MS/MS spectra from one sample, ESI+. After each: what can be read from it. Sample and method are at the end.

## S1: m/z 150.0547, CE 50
67.0541	20 <C5H7+ (loss of C3HNO2)>
94.0651	60 <C6H8N+ (loss of C2O2)>
103.1329	13
106.0656	17 <C7H8N+ (loss of CO2)>
122.0597	23 <C7H8NO+ (loss of CO)>
127.9009	14
150.0544	100 <precursor>
ID: Composition C8H8NO2+; not identified further. tR 210 s.
Chance of each structure for C8H9NO3 [M+H-H2O]+: Pyridoxal, Cc1ncc(CO)c(C=O)c1O: 0.30 | something else: 0.70

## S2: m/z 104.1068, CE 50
42.0338	1 <C2H4N+ (loss of C3H10O)>
45.0334	4 <C2H5O+ (loss of C3H9N)>
58.0650	1 <C3H8N+ dimethyliminium>
59.0728	1
60.0807	16 <C3H10N+ protonated trimethylamine>
104.1069	100 <precursor>
ID: Choline, C[N+](C)(C)CCO; C5H14NO, [M]+. No standard was run. Class: Organonitrogen compounds. tR 210 s.
Chance of each structure for C5H14NO [M]+: Choline, C[N+](C)(C)CCO: 0.94 | something else: 0.06

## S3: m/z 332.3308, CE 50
58.0651	38 <C3H8N+>
91.0542	100 <C7H7+>
240.2684	26 <C16H34N+ (loss of C7H8)>
332.3310	63 <precursor>
ID: Benzyl-dimethyl-tetradecylammonium, CCCCCCCCCCCCCC[N+](C)(C)Cc1ccccc1 or a close isomer (C23H42N, [M]+). tR 210 s.
Chance of each structure for C23H42N [M]+: Benzyl-dimethyl-tetradecylammonium, CCCCCCCCCCCCCC[N+](C)(C)Cc1ccccc1: 0.97 | something else: 0.03

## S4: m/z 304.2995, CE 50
58.0651	34 <C3H8N+>
91.0542	100 <C7H7+>
212.2372	27 <C14H30N+ (loss of C7H8)>
304.2997	54 <precursor>
ID: Benzododecinium, CCCCCCCCCCCC[N+](C)(C)Cc1ccccc1 or a close isomer (C21H38N, [M]+). tR 210 s.
Chance of each structure for C21H38N [M]+: Benzododecinium, CCCCCCCCCCCC[N+](C)(C)Cc1ccccc1: 0.97 | something else: 0.03

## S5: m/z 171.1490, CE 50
46.0652	100 <C2H8N+ (loss of C7H11NO)>
50.0091	20
55.0544	31 <C4H7+ (loss of C5H12N2O)>
72.0445	81 <C3H6NO+ (loss of C6H13N)>
89.0710	70 <C3H9N2O+ (loss of C6H10)>
171.1502	53 <precursor>
ID: 3-Cyclohexyl-1,1-dimethylurea, CN(C)C(=O)NC1CCCCC1; C9H18N2O, [M+H]+. No standard was run. Class: Organic carbonic acids and derivatives. tR 210 s.
Chance of each structure for C9H18N2O [M+H]+: 3-Cyclohexyl-1,1-dimethylurea, CN(C)C(=O)NC1CCCCC1: 0.91 | something else: 0.09

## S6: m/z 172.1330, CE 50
41.0387	41 <C3H5+ (loss of C6H13NO2)>
67.0544	94 <C5H7+ (loss of C4H11NO2)>
109.1016	100 <C8H13+ (loss of CH5NO2)>
153.8202	39
ID: Composition C9H18NO2+; not identified further. tR 211 s.

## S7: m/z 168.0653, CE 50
44.0024	6
94.0653	12 <C6H8N+ (loss of C2H2O3)>
122.0602	15 <C7H8NO+ (loss of CH2O2)>
150.0548	100 <C8H8NO2+ (loss of H2O)>
150.1281	6
168.0658	21 <precursor>
ID: C8H10NO3+; most likely C8H9NO3 as [M+H]+. No structure assigned. tR 211 s.
Chance of each structure for C8H9NO3 [M+H]+: Pyridoxal, Cc1ncc(CO)c(C=O)c1O: 0.15 | something else: 0.85

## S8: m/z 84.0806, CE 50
42.0338	100 <C2H4N+ (loss of C3H6)>
43.0372	18
84.0811	24 <precursor>
ID: Composition C5H10N+; not identified further. May be an in-source fragment. tR 211 s.

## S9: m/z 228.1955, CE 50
67.0541	40 <C5H7+ (loss of C8H19NO2)>
81.0700	50 <C6H9+ (loss of C7H17NO2)>
95.0858	100 <C7H11+ (loss of C6H15NO2)>
ID: Composition C13H26NO2+; not identified further. tR 212 s.

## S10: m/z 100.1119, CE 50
55.0543	32 <C4H7+ (loss of C2H7N)>
83.0854	43 <C6H11+ (loss of NH3)>
100.1118	100 <precursor>
ID: Composition C6H14N+; not identified further. tR 212 s.

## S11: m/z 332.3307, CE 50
58.0651	40 <C3H8N+>
91.0542	100 <C7H7+>
240.2685	24 <C16H34N+ (loss of C7H8)>
332.3309	78 <precursor>
ID: Benzyl-dimethyl-tetradecylammonium, CCCCCCCCCCCCCC[N+](C)(C)Cc1ccccc1 or a close isomer (C23H42N, [M]+). Class: Benzene and substituted derivatives. tR 215 s.
Chance of each structure for C23H42N [M]+: Benzyl-dimethyl-tetradecylammonium, CCCCCCCCCCCCCC[N+](C)(C)Cc1ccccc1: 0.97 | something else: 0.03

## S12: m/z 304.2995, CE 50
58.0651	36 <C3H8N+>
91.0542	100 <C7H7+>
212.2373	25 <C14H30N+ (loss of C7H8)>
304.2998	59 <precursor>
ID: Benzododecinium, CCCCCCCCCCCC[N+](C)(C)Cc1ccccc1 or a close isomer (C21H38N, [M]+). tR 215 s.
Chance of each structure for C21H38N [M]+: Benzododecinium, CCCCCCCCCCCC[N+](C)(C)Cc1ccccc1: 0.97 | something else: 0.03

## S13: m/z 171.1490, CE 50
46.0652	70 <C2H8N+ (loss of C7H11NO)>
55.0543	36 <C4H7+ (loss of C5H12N2O)>
72.0444	100 <C3H6NO+ (loss of C6H13N)>
83.0854	28 <C6H11+ from *C1CCCCC1>
89.0710	56 <C3H9N2O+ (loss of C6H10)>
145.0206	22
171.1514	43
ID: 3-Cyclohexyl-1,1-dimethylurea, CN(C)C(=O)NC1CCCCC1; C9H18N2O, [M+H]+. No standard was run. tR 215 s.
Chance of each structure for C9H18N2O [M+H]+: 3-Cyclohexyl-1,1-dimethylurea, CN(C)C(=O)NC1CCCCC1: 0.92 | something else: 0.08

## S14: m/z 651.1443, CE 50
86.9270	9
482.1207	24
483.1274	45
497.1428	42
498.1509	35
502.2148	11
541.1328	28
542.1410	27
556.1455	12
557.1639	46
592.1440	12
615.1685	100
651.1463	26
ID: Unassigned. tR 215 s.

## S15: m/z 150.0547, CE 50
55.0501	16
67.0542	31 <C5H7+ (loss of C3HNO2)>
94.0655	67 <C6H8N+ (loss of C2O2)>
106.0658	22 <C7H8N+ (loss of CO2)>
122.0603	31 <C7H8NO+ (loss of CO)>
150.0551	100 <precursor>
ID: Composition C8H8NO2+; not identified further. tR 215 s.
Chance of each structure for C8H9NO3 [M+H-H2O]+: Pyridoxal, Cc1ncc(CO)c(C=O)c1O: 0.18 | something else: 0.82

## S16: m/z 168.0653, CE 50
67.0544	9 <C5H7+ (loss of C3H3NO3)>
84.0410	6
94.0653	11 <C6H8N+ (loss of C2H2O3)>
122.0604	14 <C7H8NO+ (loss of CH2O2)>
150.0550	100 <C8H8NO2+ (loss of H2O)>
168.0663	24 <precursor>
ID: C8H10NO3+; most likely C8H9NO3 as [M+H]+. No structure assigned. tR 216 s.
Chance of each structure for C8H9NO3 [M+H]+: Pyridoxal, Cc1ncc(CO)c(C=O)c1O: 0.15 | something else: 0.85

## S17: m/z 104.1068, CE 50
42.0338	1 <C2H4N+ (loss of C3H10O)>
45.0334	5 <C2H5O+ (loss of C3H9N)>
58.0650	2 <C3H8N+ dimethyliminium>
59.0728	1
60.0807	19 <C3H10N+ protonated trimethylamine>
104.1069	100 <precursor>
ID: Choline, C[N+](C)(C)CCO; C5H14NO, [M]+. No standard was run. tR 217 s.
Chance of each structure for C5H14NO [M]+: Choline, C[N+](C)(C)CCO: 0.94 | something else: 0.06

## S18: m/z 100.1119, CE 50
55.0540	32 <C4H7+ (loss of C2H7N)>
83.0859	26 <C6H11+ (loss of NH3)>
100.1123	100 <precursor>
ID: Composition C6H14N+; not identified further. tR 217 s.

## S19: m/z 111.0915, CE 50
40.9632	4
43.9624	4
64.9634	4
70.0651	24 <C4H8N+ (loss of C2H3N)>
111.0916	100 <precursor>
ID: Composition C6H11N2+; not identified further. tR 218 s.

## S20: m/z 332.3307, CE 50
58.0651	37 <C3H8N+>
91.0542	100 <C7H7+>
240.2685	23 <C16H34N+ (loss of C7H8)>
332.3311	80 <precursor>
ID: Benzyl-dimethyl-tetradecylammonium, CCCCCCCCCCCCCC[N+](C)(C)Cc1ccccc1 or a close isomer (C23H42N, [M]+). Class: Benzene and substituted derivatives. tR 220 s.
Chance of each structure for C23H42N [M]+: Benzyl-dimethyl-tetradecylammonium, CCCCCCCCCCCCCC[N+](C)(C)Cc1ccccc1: 0.97 | something else: 0.03

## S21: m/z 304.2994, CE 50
58.0651	37 <C3H8N+>
91.0541	100 <C7H7+>
212.2372	23 <C14H30N+ (loss of C7H8)>
304.3000	61 <precursor>
ID: Benzododecinium, CCCCCCCCCCCC[N+](C)(C)Cc1ccccc1 or a close isomer (C21H38N, [M]+). tR 220 s.
Chance of each structure for C21H38N [M]+: Benzododecinium, CCCCCCCCCCCC[N+](C)(C)Cc1ccccc1: 0.97 | something else: 0.03

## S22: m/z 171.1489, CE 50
40.9888	25
46.0651	83 <C2H8N+ (loss of C7H11NO)>
54.9825	24
55.0542	46 <C4H7+ (loss of C5H12N2O)>
72.0445	100 <C3H6NO+ (loss of C6H13N)>
89.0711	50 <C3H9N2O+ (loss of C6H10)>
171.1498	43 <precursor>
ID: 3-Cyclohexyl-1,1-dimethylurea, CN(C)C(=O)NC1CCCCC1; C9H18N2O, [M+H]+. No standard was run. Class: Organic carbonic acids and derivatives. tR 220 s.
Chance of each structure for C9H18N2O [M+H]+: 3-Cyclohexyl-1,1-dimethylurea, CN(C)C(=O)NC1CCCCC1: 0.90 | something else: 0.10

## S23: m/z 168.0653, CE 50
67.0541	8 <C5H7+ (loss of C3H3NO3)>
84.0931	8
94.0652	15 <C6H8N+ (loss of C2H2O3)>
122.0599	15 <C7H8NO+ (loss of CH2O2)>
150.0549	100 <C8H8NO2+ (loss of H2O)>
158.1149	8
168.0659	25 <precursor>
ID: C8H10NO3+; most likely C8H9NO3 as [M+H]+. No structure assigned. Class: Pyridines and derivatives. tR 221 s.
Chance of each structure for C8H9NO3 [M+H]+: Pyridoxal, Cc1ncc(CO)c(C=O)c1O: 0.15 | something else: 0.85

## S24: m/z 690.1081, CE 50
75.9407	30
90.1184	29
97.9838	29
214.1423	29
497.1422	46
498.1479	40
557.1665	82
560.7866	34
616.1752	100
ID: No annotation. tR 221 s.

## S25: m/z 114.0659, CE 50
44.0494	88 <C2H6N+ (loss of C2H2N2O)>
56.0404	9
58.9883	9
86.0715	9 <C3H8N3+ (loss of CO)>
114.0660	100 <precursor>
ID: C4H8N3O+; most likely C4H7N3O as [M+H]+. No structure assigned. tR 222 s.
Chance of each structure for C4H7N3O [M+H]+: Creatinine, CN1CC(=O)NC1=N: 0.13 | 5-amino-3-methylimidazol-4-ol, Cn1cnc(N)c1O (in silico): 0.04 | something else: 0.83

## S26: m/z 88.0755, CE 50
43.0179	21 <C2H3O+ (loss of C2H7N)>
69.0574	15
70.0652	32 <C4H8N+ (loss of H2O)>
85.0115	15
88.0757	100 <precursor>
ID: C4H10NO+; most likely C4H9NO as [M+H]+. No structure assigned. tR 223 s.
Chance of each structure for C4H9NO [M+H]+: 2-(1-Aziridinyl)ethanol, OCCN1CC1: 0.32 | 2-aminobut-3-en-2-ol, C=CC(C)(N)O: 0.04 | something else: 0.64

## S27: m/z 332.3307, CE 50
58.0651	36 <C3H8N+>
91.0542	100 <C7H7+>
240.2685	23 <C16H34N+ (loss of C7H8)>
332.3313	72 <precursor>
ID: Benzyl-dimethyl-tetradecylammonium, CCCCCCCCCCCCCC[N+](C)(C)Cc1ccccc1 or a close isomer (C23H42N, [M]+). tR 224 s.
Chance of each structure for C23H42N [M]+: Benzyl-dimethyl-tetradecylammonium, CCCCCCCCCCCCCC[N+](C)(C)Cc1ccccc1: 0.97 | something else: 0.03

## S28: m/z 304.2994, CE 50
58.0651	39 <C3H8N+>
69.0878	2
91.0542	100 <C7H7+>
212.2372	25 <C14H30N+ (loss of C7H8)>
304.2996	59 <precursor>
ID: Composition C21H38N+; not identified further. tR 224 s.

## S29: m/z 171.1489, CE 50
42.9924	25
46.0652	100 <C2H8N+ (loss of C7H11NO)>
55.0542	47 <C4H7+ (loss of C5H12N2O)>
72.0445	85 <C3H6NO+ (loss of C6H13N)>
89.0710	47 <C3H9N2O+ (loss of C6H10)>
171.1500	63 <precursor>
ID: C9H19N2O+; most likely C9H18N2O as [M+H]+. No structure assigned. tR 224 s.
Chance of each structure for C9H18N2O [M+H]+: 3-Cyclohexyl-1,1-dimethylurea, CN(C)C(=O)NC1CCCCC1: 0.19 | something else: 0.81

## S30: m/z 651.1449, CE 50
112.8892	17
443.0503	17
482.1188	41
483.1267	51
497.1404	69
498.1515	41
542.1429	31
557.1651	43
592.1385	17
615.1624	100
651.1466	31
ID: Unassigned. tR 224 s.

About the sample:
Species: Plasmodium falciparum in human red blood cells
Mass spectrometer: Thermo Orbitrap Exploris 240
Strain: PfD7-GFP
Material: red blood cells
Time: 12 h
Treatment: vehicle (DMSO)
Health: infected
Run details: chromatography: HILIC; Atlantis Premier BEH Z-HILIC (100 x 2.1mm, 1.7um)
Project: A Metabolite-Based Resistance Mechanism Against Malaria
